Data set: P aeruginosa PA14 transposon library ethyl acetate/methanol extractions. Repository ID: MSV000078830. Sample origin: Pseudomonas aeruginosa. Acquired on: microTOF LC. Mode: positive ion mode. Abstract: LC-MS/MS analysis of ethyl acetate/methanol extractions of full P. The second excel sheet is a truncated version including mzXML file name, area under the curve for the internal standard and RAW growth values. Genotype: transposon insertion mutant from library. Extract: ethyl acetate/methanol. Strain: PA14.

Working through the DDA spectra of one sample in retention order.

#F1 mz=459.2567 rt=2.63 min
(70.0666 99)(C4H8N+) (72.0808 35) (98.0590 72)(C5H8NO+) (126.0550 72)(C6H8NO2+) (127.0579 37) (153.1327 39) (166.0896 36) (169.1314 419) (195.1056 72) (197.1253 126)(C5H17N4O4+) (198.1283 35) (217.1288 38) (263.1396 1000)(C14H19N2O3+) (264.1395 86)(C18H18NO+) (294.1783 30) (360.1892 929)(C19H26N3O4+ (C5H9NO lost)) (361.1991 145) (364.2143 33)
Annotation: Likely formula C24H34N4O5 ([M+H]+, ion C24H35N4O5+). Class: Polypeptides.
Structure candidates for C24H34N4O5 [M+H]+, most likely first: 23% CC(C)C(N)C(=O)N1CCCC1C(=O)N1CCCC1C(=O)NC(Cc1ccccc1)C(=O)O (in silico); 77% something else

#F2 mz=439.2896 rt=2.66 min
(70.0669 62)(C4H8N+) (86.0974 109)(C5H12N+) (98.0605 45)(C5H8NO+) (116.0719 160)(C5H10NO2+) (126.0547 23) (167.1539 23) (183.1493 1000)(C10H19N2O+) (184.1523 82) (211.1445 878)(C11H19N2O2+) (212.1459 117) (229.1539 220)(C11H21N2O3+) (255.1694 23) (324.2293 58)(C17H30N3O3+) (326.2079 168) (327.2125 27)
Annotation: Likely formula C22H38N4O5 ([M+H]+, ion C22H39N4O5+).
Structure candidates for C22H38N4O5 [M+H]+, most likely first: 7% CC(C)CC(N)C(=O)N1CCCC1C(=O)NC(CC(C)C)C(=O)N1CCCC1C(=O)O (in silico); 4% CCC(C)C(N)C(=O)N1CCCC1C(=O)NC(CC(C)C)C(=O)N1CCCC1C(=O)O (in silico); 3% CCC(C)C(NC(=O)C1CCCN1C(=O)C(N)CC(C)C)C(=O)N1CCCC1C(=O)O (in silico); 86% something else

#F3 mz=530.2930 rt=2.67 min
(120.0799 130)(C8H10N+) (127.0860 263)(C6H11N2O+) (155.0804 192)(C7H11N2O2+) (173.0924 75)(C7H13N2O3+) (183.1512 88)(C10H19N2O+) (217.1351 184)(C13H17N2O+) (218.1297 66)(C12H16N3O+) (229.1529 1000)(C11H21N2O3+) (230.1581 125) (245.1276 104)(C14H17N2O2+) (284.1449 58)(C21H18N+) (286.1705 258)(C8H24N5O6+) (287.1746 51) (302.1461 118)(C11H20N5O5+) (365.2104 50) (383.2293 196) (443.2387 49) (530.2988 48)(precursor)
Annotation: Likely formula C27H39N5O6 ([M+H]+, ion C27H40N5O6+). Class: Polypeptides.
Structure candidates for C27H39N5O6 [M+H]+, most likely first: 38% CCC(C)C(NC(=O)C1CCCN1C(=O)CNC(=O)C1CCCN1C(=O)C(N)Cc1ccccc1)C(=O)O; 12% CC(C)CC(NC(=O)C1CCCN1C(=O)CNC(=O)C1CCCN1C(=O)C(N)Cc1ccccc1)C(=O)O (in silico); 50% something else

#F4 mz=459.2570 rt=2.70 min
(70.0653 150)(C4H8N+) (98.0615 37) (126.0532 61) (153.1330 37) (166.0870 31) (167.1072 36) (169.1351 244)(C9H17N2O+) (195.1125 72)(C10H15N2O2+) (197.1232 220)(C5H17N4O4+) (204.0424 37) (217.1314 45) (247.0513 33) (263.1382 1000)(C14H19N2O3+) (264.1410 171) (360.1916 719)(C19H26N3O4+ (C5H9NO lost)) (361.1927 246) (362.2029 37) (364.2274 74)
Annotation: Likely formula C24H34N4O5 ([M+H]+, ion C24H35N4O5+).
Structure candidates for C24H34N4O5 [M+H]+, most likely first: 23% CC(C)C(N)C(=O)N1CCCC1C(=O)N1CCCC1C(=O)NC(Cc1ccccc1)C(=O)O (in silico); 77% something else

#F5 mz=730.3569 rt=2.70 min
(129.1023 47)(C6H13N2O+) (130.0924 25) (147.1134 80)(C6H15N2O2+) (167.0777 30) (217.1312 231) (218.1389 39) (226.1582 117)(C16H20N+) (229.1634 25) (243.0766 37) (244.1662 1000)(C11H22N3O3+) (245.1526 69) (340.1295 148) (391.2282 51) (459.2131 24) (487.1958 48) (488.2894 140) (489.2897 45) (730.3572 313)(precursor)
Annotation: Likely formula C35H51N7O8S ([M+H]+, ion C35H52N7O8S+).
Structure candidates for C35H51N7O8S [M+H]+, most likely first: 22% CSCCC(NC(=O)C1CCC(=O)N1)C(=O)N1CCCC1C(=O)NC(Cc1ccccc1)C(=O)N1CCCC1C(=O)NC(CCCCN)C(=O)O (in silico); 78% something else

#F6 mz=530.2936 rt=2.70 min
(70.0657 51)(C4H8N+) (86.0988 35) (120.0809 68)(C8H10N+) (127.0855 102)(C6H11N2O+) (155.0800 360) (156.0849 58) (183.1495 73)(C10H19N2O+) (217.1331 161)(C13H17N2O+) (229.1551 1000)(C11H21N2O3+) (230.1592 151) (245.1301 116) (252.1393 70)(C17H18NO+) (284.1429 45)(C21H18N+) (286.1783 218) (287.1791 42) (383.2304 202) (384.2271 50) (393.2094 44)
Annotation: Likely formula C27H39N5O6 ([M+H]+, ion C27H40N5O6+).
Structure candidates for C27H39N5O6 [M+H]+, most likely first: 38% CCC(C)C(NC(=O)C1CCCN1C(=O)CNC(=O)C1CCCN1C(=O)C(N)Cc1ccccc1)C(=O)O; 12% CC(C)CC(NC(=O)C1CCCN1C(=O)CNC(=O)C1CCCN1C(=O)C(N)Cc1ccccc1)C(=O)O (in silico); 50% something else

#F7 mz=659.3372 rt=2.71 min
(120.0817 71)(C8H10N+) (141.1018 108)(C7H13N2O+) (169.0967 281)(C8H13N2O2+) (183.1137 50)(C9H15N2O2+) (199.1077 202)(C9H15N2O3+) (217.1330 86)(C13H17N2O+) (227.1012 366) (228.1083 42) (229.1216 73) (245.1221 126) (247.1239 55)(C17H15N2+) (316.1684 73) (326.1742 52) (344.1822 1000) (345.1835 126) (346.1823 43) (491.2505 102) (659.3392 55)(precursor)
Annotation: Likely formula C32H46N6O9 ([M+H]+, ion C32H47N6O9+). Class: Carboxylic acids and derivatives.
Structure candidates for C32H46N6O9 [M+H]+, most likely first: 22% CC(N)C(=O)N1CCCC1C(=O)NC(Cc1ccccc1)C(=O)N1CCCC1C(=O)NC(CCC(=O)O)C(=O)NC(C(=O)O)C(C)C (in silico); 78% something else

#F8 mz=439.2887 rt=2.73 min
(70.0653 68)(C4H8N+) (86.0956 90)(C5H12N+) (98.0618 73)(C5H8NO+) (116.0700 116)(C5H10NO2+) (126.0552 41)(C6H8NO2+) (167.1522 32) (183.1494 658)(C10H19N2O+) (184.1548 84) (193.1297 20) (211.1437 1000)(C11H19N2O2+) (212.1472 81) (229.1557 174)(C11H21N2O3+) (230.1626 26) (324.2275 44)(C17H30N3O3+) (326.2101 180) (327.2082 26)
Annotation: Likely formula C22H38N4O5 ([M+H]+, ion C22H39N4O5+). Class: Polypeptides.
Structure candidates for C22H38N4O5 [M+H]+, most likely first: 7% CC(C)CC(N)C(=O)N1CCCC1C(=O)NC(CC(C)C)C(=O)N1CCCC1C(=O)O (in silico); 4% CCC(C)C(N)C(=O)N1CCCC1C(=O)NC(CC(C)C)C(=O)N1CCCC1C(=O)O (in silico); 3% CCC(C)C(NC(=O)C1CCCN1C(=O)C(N)CC(C)C)C(=O)N1CCCC1C(=O)O (in silico); 86% something else

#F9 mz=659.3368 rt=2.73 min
(120.0822 57)(C8H10N+) (141.1009 107) (169.0957 200) (199.1068 134)(C9H15N2O3+) (217.1327 58)(C13H17N2O+) (227.1022 303) (228.1045 46) (229.1196 93) (245.1240 56)(C9H17N4O4+) (247.1267 60)(C10H19N2O5+) (298.1544 67) (316.1656 140)(C17H22N3O3+) (317.1664 37) (326.1741 36) (344.1831 1000) (345.1845 129) (491.2477 91) (588.3055 34)
Annotation: Likely formula C32H46N6O9 ([M+H]+, ion C32H47N6O9+).
Structure candidates for C32H46N6O9 [M+H]+, most likely first: 23% CC(N)C(=O)N1CCCC1C(=O)NC(Cc1ccccc1)C(=O)N1CCCC1C(=O)NC(CCC(=O)O)C(=O)NC(C(=O)O)C(C)C (in silico); 77% something else

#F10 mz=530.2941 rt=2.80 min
(70.0671 36) (120.0813 70)(C8H10N+) (127.0863 161)(C6H11N2O+) (128.0890 24) (155.0817 219)(C7H11N2O2+) (217.1314 119) (229.1541 1000)(C11H21N2O3+) (230.1597 80) (245.1275 50)(C14H17N2O2+) (252.1339 38) (274.1523 33) (284.1380 53) (286.1766 72)(C13H24N3O4+) (302.1480 28) (383.2282 171)(C18H31N4O5+) (384.2314 21) (393.2072 41)
Annotation: Likely formula C27H39N5O6 ([M+H]+, ion C27H40N5O6+).
Structure candidates for C27H39N5O6 [M+H]+, most likely first: 30% CCC(C)C(NC(=O)C1CCCN1C(=O)CNC(=O)C1CCCN1C(=O)C(N)Cc1ccccc1)C(=O)O; 7% CC(C)CC(NC(=O)C1CCCN1C(=O)CNC(=O)C1CCCN1C(=O)C(N)Cc1ccccc1)C(=O)O (in silico); 63% something else

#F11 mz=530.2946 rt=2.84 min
(70.0679 57) (120.0804 103)(C8H10N+) (127.0868 149)(C6H11N2O+) (155.0825 264)(C7H11N2O2+) (156.0824 43)(C11H10N+) (165.0702 23) (183.1458 50) (217.1315 167) (229.1554 1000)(C11H21N2O3+) (230.1578 125) (245.1282 55)(C14H17N2O2+) (270.1430 27) (274.1522 38) (284.1391 49)(C16H18N3O2+) (286.1732 152) (302.1473 50) (383.2233 163) (393.2127 26)
Annotation: Likely formula C27H39N5O6 ([M+H]+, ion C27H40N5O6+).
Structure candidates for C27H39N5O6 [M+H]+, most likely first: 30% CCC(C)C(NC(=O)C1CCCN1C(=O)CNC(=O)C1CCCN1C(=O)C(N)Cc1ccccc1)C(=O)O; 7% CC(C)CC(NC(=O)C1CCCN1C(=O)CNC(=O)C1CCCN1C(=O)C(N)Cc1ccccc1)C(=O)O (in silico); 63% something else

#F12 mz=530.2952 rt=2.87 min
(70.0667 32) (120.0809 39) (127.0875 171)(C6H11N2O+) (155.0816 252)(C7H11N2O2+) (156.0827 21) (217.1323 31) (229.1548 1000)(C11H21N2O3+) (230.1547 74)(C15H20NO+) (245.1261 22) (274.1565 26) (284.1403 47) (302.1508 34) (376.2233 26)
Annotation: Likely formula C27H39N5O6 ([M+H]+, ion C27H40N5O6+).
Structure candidates for C27H39N5O6 [M+H]+, most likely first: 49% CCC(C)C(NC(=O)C1CCCN1C(=O)C(Cc1ccccc1)NC(=O)C1CCCN1C(=O)CN)C(=O)O; 21% CC(C)CC(NC(=O)C1CCCN1C(=O)C(Cc1ccccc1)NC(=O)C1CCCN1C(=O)CN)C(=O)O; 30% something else

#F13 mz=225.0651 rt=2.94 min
(119.9609 39) (129.0630 52) (152.0506 43)(C11H6N+ (C2H3NO2 lost)) (153.0459 49) (171.0519 85) (174.9756 58) (175.0768 41) (179.0595 1000)(C12H7N2+ (CH2O2 lost)) (179.9342 52) (180.0554 118) (197.0696 132)(C12H9N2O+ (CO lost)) (206.0297 29) (207.0521 355) (208.0494 47) (210.0585 72) (225.0662 126)(precursor)
Annotation: phenazine-1-carboxylic acid, O=C(O)c1cccc2nc3ccccc3nc12; C13H8N2O2, [M+H]+. No standard was run.
Structure candidates for C13H8N2O2 [M+H]+, most likely first: 95% phenazine-1-carboxylic acid, O=C(O)c1cccc2nc3ccccc3nc12; 5% something else

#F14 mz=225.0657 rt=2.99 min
(130.0352 43) (152.0491 114)(C11H6N+ (C2H3NO2 lost)) (170.0579 59) (171.0520 59) (178.0582 45) (179.0598 1000)(C12H7N2+ (CH2O2 lost)) (180.0580 340) (181.0738 57)(C12H9N2+ (CO2 lost)) (197.0696 47)(C12H9N2O+ (CO lost)) (207.0542 363)(C13H7N2O+ (H2O lost)) (208.0565 51) (214.0498 55)
Annotation: phenazine-1-carboxylic acid, O=C(O)c1cccc2nc3ccccc3nc12; C13H8N2O2, [M+H]+. No standard was run. Class: Diazanaphthalenes.
Structure candidates for C13H8N2O2 [M+H]+, most likely first: 94% phenazine-1-carboxylic acid, O=C(O)c1cccc2nc3ccccc3nc12; 6% something else

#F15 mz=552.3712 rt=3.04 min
(98.0602 21) (126.0578 32) (154.1757 21) (183.1467 332) (184.1494 32) (211.1430 428)(C11H19N2O2+) (212.1609 24) (227.1029 25) (229.1537 1000)(C11H21N2O3+) (230.1572 74) (322.1590 28) (324.2222 60)(C12H30N5O5+) (333.2008 32) (342.2403 58) (355.2176 22) (366.2339 22) (421.2707 26) (463.7362 29)
Annotation: Likely formula C28H49N5O6 ([M+H]+, ion C28H50N5O6+).
Structure candidates for C28H49N5O6 [M+H]+, most likely first: 33% CC(C)CC(N)C(=O)N1CCCC1C(=O)NC(CC(C)C)C(=O)N1CCCC1C(=O)NC(CC(C)C)C(=O)O; 10% CCC(C)C(N)C(=O)N1CCCC1C(=O)NC(C(=O)N1CCCC1C(=O)NC(C(=O)O)C(C)CC)C(C)CC (in silico); 57% something else

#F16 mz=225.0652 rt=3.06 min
(113.0409 42) (128.0514 42) (148.9576 61) (152.0505 71)(C11H6N+ (C2H3NO2 lost)) (153.0484 67) (156.0730 55) (170.0532 67) (178.0242 55) (179.0594 1000)(C12H7N2+ (CH2O2 lost)) (180.0618 331) (181.0768 91)(C12H9N2+ (CO2 lost)) (197.0732 160)(C12H9N2O+ (CO lost)) (207.0558 354)(C13H7N2O+ (H2O lost)) (208.0587 121) (210.1233 38) (225.0639 210)(precursor)
Annotation: phenazine-1-carboxylic acid, O=C(O)c1cccc2nc3ccccc3nc12; C13H8N2O2, [M+H]+. No standard was run.
Structure candidates for C13H8N2O2 [M+H]+, most likely first: 95% phenazine-1-carboxylic acid, O=C(O)c1cccc2nc3ccccc3nc12; 5% something else

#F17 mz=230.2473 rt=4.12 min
(126.0184 41) (175.0702 59) (204.0331 33) (212.2361 571)(C14H30N+ (H2O lost)) (214.2492 49) (230.2469 1000)(precursor)
Annotation: Ion formula C14H32NO+; adduct and structure open.
Structure candidates for C14H31NO [M+H]+, most likely first: 37% 14-aminotetradecan-1-ol, NCCCCCCCCCCCCCCO; 13% 12-(dimethylamino)dodecan-6-ol, CCCCCC(O)CCCCCCN(C)C; 50% something else

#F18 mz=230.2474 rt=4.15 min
(146.0702 57) (156.0971 44) (212.2371 654)(C14H30N+ (H2O lost)) (213.2505 48) (228.2573 48) (230.2484 1000)(precursor)
Annotation: Ion formula C14H32NO+; adduct and structure open.
Structure candidates for C14H31NO [M+H]+, most likely first: 26% 12-(dimethylamino)dodecan-6-ol, CCCCCC(O)CCCCCCN(C)C; 9% 12-(dimethylamino)dodecan-2-ol, CC(O)CCCCCCCCCCN(C)C; 6% 14-aminotetradecan-1-ol, NCCCCCCCCCCCCCCO; 6% 1-(dimethylamino)dodecan-2-ol, CCCCCCCCCCC(O)CN(C)C; 53% something else

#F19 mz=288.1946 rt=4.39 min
(146.0596 44)(C9H8NO+) (158.0587 50)(C10H8NO+) (159.0676 368) (160.0717 54) (162.0546 139)(C9H8NO2+) (172.0754 85)(C11H10NO+) (175.0625 162) (183.0673 50) (184.0747 76) (185.0814 34) (186.0842 116) (188.0690 97)(C11H10NO2+) (189.0747 26) (198.0903 90) (226.1226 29)(C15H16NO+ (C3H10O lost)) (270.1834 30)(C18H24NO+ (H2O lost)) (286.1798 323) (288.1965 1000)(precursor)
Annotation: Ion formula C18H26NO2+; adduct and structure open. Class: Quinolines and derivatives.

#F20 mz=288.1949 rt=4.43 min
(146.0596 29)(C9H8NO+) (158.0596 64)(C10H8NO+) (159.0681 362) (160.0716 55) (162.0549 121)(C9H8NO2+) (172.0741 123)(C11H10NO+) (173.0797 27) (175.0619 129) (183.0698 58) (184.0750 102) (185.0827 55) (186.0837 89) (188.0687 41)(C11H10NO2+) (198.0911 121) (199.0961 31) (212.1044 25) (286.1801 346) (288.1968 1000)(precursor)
Annotation: Ion formula C18H26NO2+; adduct and structure open.

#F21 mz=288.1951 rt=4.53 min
(130.0654 20)(C9H8N+) (146.0569 33) (147.0679 23) (158.0580 30) (159.0672 220) (160.0706 33) (162.0548 55)(C9H8NO2+) (172.0751 51)(C11H10NO+) (174.0567 14)(C10H8NO2+) (175.0634 161) (176.0639 27) (186.0757 33) (188.0719 65)(C11H10NO2+) (198.0895 28) (200.0938 17) (270.1851 27)(C18H24NO+ (H2O lost)) (286.1808 154) (288.1968 1000)(precursor)
Annotation: Ion formula C18H26NO2+; adduct and structure open.

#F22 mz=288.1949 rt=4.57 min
(144.0437 17)(C9H6NO+) (146.0593 17)(C9H8NO+) (147.0677 13) (158.0569 28) (159.0670 290) (160.0711 39) (162.0546 73)(C9H8NO2+) (172.0749 58)(C11H10NO+) (173.0798 15) (175.0632 107) (176.0682 12) (186.0842 92) (187.0899 14) (188.0701 37)(C11H10NO2+) (200.0999 11) (270.1841 17)(C18H24NO+ (H2O lost)) (286.1805 59) (288.1964 1000)(precursor)
Annotation: Ion formula C18H26NO2+; adduct and structure open.

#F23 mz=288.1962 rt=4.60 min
(130.0651 14)(C9H8N+) (146.0592 11) (147.0679 11) (158.0595 30)(C10H8NO+) (159.0685 287) (160.0710 35) (162.0548 77)(C9H8NO2+) (172.0749 61)(C11H10NO+) (173.0811 16) (175.0621 77) (176.0679 17) (186.0892 96)(C12H12NO+) (187.0940 12) (188.0723 23)(C11H10NO2+) (214.1208 16)(C14H16NO+ (C4H10O lost)) (270.1838 19)(C18H24NO+ (H2O lost)) (286.1811 29) (288.1975 1000)(precursor)
Annotation: Ion formula C18H26NO2+; adduct and structure open.

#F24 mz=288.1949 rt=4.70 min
(130.0635 11) (146.0608 64)(C9H8NO+) (147.0679 57) (159.0653 19) (162.0538 9) (172.0728 10) (174.0538 20)(C10H8NO2+) (175.0627 354) (176.0674 61) (186.0553 146) (187.0555 13) (188.0706 109)(C11H10NO2+) (189.0730 28) (200.0735 11) (201.0800 8) (202.0870 27)(C12H12NO2+ (C6H14 lost)) (286.1829 147) (288.1964 1000)(precursor)
Annotation: Ion formula C18H26NO2+; adduct and structure open. Class: Quinolines and derivatives.

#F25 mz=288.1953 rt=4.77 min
(146.0596 36)(C9H8NO+) (147.0663 57) (148.0697 9) (159.0661 14) (174.0552 9) (175.0626 306) (176.0653 37) (186.0553 139) (187.0565 19) (188.0690 85)(C11H10NO2+) (189.0759 30) (190.0773 6) (200.0720 11) (201.0797 7) (202.0863 18)(C12H12NO2+ (C6H14 lost)) (286.1826 182) (288.1970 1000)(precursor)
Annotation: Ion formula C18H26NO2+; adduct and structure open. Class: Quinolines and derivatives.

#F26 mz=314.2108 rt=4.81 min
(158.0590 104)(C10H8NO+) (159.0670 499) (160.0732 80) (162.0540 93)(C9H8NO2+) (172.0757 291)(C11H10NO+) (173.0773 67) (174.0550 57)(C10H8NO2+) (175.0620 165) (176.0675 73) (184.0740 92)(C12H10NO+) (185.0806 55) (186.0865 55) (188.0715 57)(C11H10NO2+) (198.0908 91)(C13H12NO+) (212.1057 64)(C14H14NO+) (216.1021 65)(C13H14NO2+ (C7H14 lost)) (296.2008 90)(C20H26NO+ (H2O lost)) (314.2120 1000)(precursor)
Annotation: Likely formula C20H27NO2 ([M+H]+, ion C20H28NO2+).
Structure candidates for C20H27NO2 [M+H]+, most likely first: 30% 2-((Z)-undec-4'-enyl)-4-hydroxyquinoline N-oxide, CCCCCCC=CCCCc1cc(O)c2ccccc2[n+]1[O-]; 70% something else

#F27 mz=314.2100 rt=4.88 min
(146.0581 109)(C9H8NO+) (159.0676 228) (172.0741 140)(C11H10NO+) (173.0806 49) (174.0531 72)(C10H8NO2+) (175.0618 416) (176.0661 76) (183.0683 47) (184.0704 85) (185.0820 86) (186.0882 42) (188.0664 175) (198.0921 157)(C13H12NO+) (200.0711 43)(C12H10NO2+) (212.1041 54) (296.1978 55)(C20H26NO+ (H2O lost)) (312.2295 175) (314.2114 1000)(precursor)
Annotation: Likely formula C20H27NO2 ([M+H]+, ion C20H28NO2+).
Structure candidates for C20H27NO2 [M+H]+, most likely first: 30% 1-hydroxy-2-[(Z)-undec-4-enyl]quinolin-4-one, CCCCCCC=CCCCc1cc(=O)c2ccccc2n1O; 70% something else

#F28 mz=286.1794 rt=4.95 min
(146.0601 94)(C9H8NO+) (147.0668 53) (174.0551 25) (175.0623 330) (176.0675 26) (186.0555 784)(C11H8NO2+) (187.0581 67) (188.0703 146)(C11H10NO2+ (C7H14 lost)) (189.0758 34) (200.0696 60)(C12H10NO2+ (C6H14 lost)) (201.0795 27) (202.0862 43)(C12H12NO2+ (C6H12 lost)) (214.0867 19) (286.1815 1000)(precursor)
Annotation: Likely formula C18H23NO2 ([M+H]+, ion C18H24NO2+).
Structure candidates for C18H23NO2 [M+H]+, most likely first: 31% 1-hydroxy-2-(non-1-en-1-yl)quinolin-4-one, CCCCCCCC=Cc1cc(=O)c2ccccc2n1O; 12% CCCCCCCC=Cc1[nH]c2ccccc2c(=O)c1O (in silico); 57% something else

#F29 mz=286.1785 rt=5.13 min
(146.0582 76)(C9H8NO+) (147.0656 57) (148.0721 24) (161.0491 23) (174.0524 79) (175.0612 510) (176.0680 37) (186.0547 553)(C11H8NO2+) (187.0609 45) (188.0689 222)(C11H10NO2+ (C7H14 lost)) (189.0748 42) (198.0861 27) (200.0729 95)(C12H10NO2+ (C6H14 lost)) (201.0761 41) (202.0864 48)(C12H12NO2+ (C6H12 lost)) (258.9632 21) (284.3379 23) (286.1806 1000)(precursor)
Annotation: Likely formula C18H23NO2 ([M+H]+, ion C18H24NO2+).
Structure candidates for C18H23NO2 [M+H]+, most likely first: 31% 1-hydroxy-2-(non-1-en-1-yl)quinolin-4-one, CCCCCCCC=Cc1cc(=O)c2ccccc2n1O; 12% CCCCCCCC=Cc1[nH]c2ccccc2c(=O)c1O (in silico); 57% something else
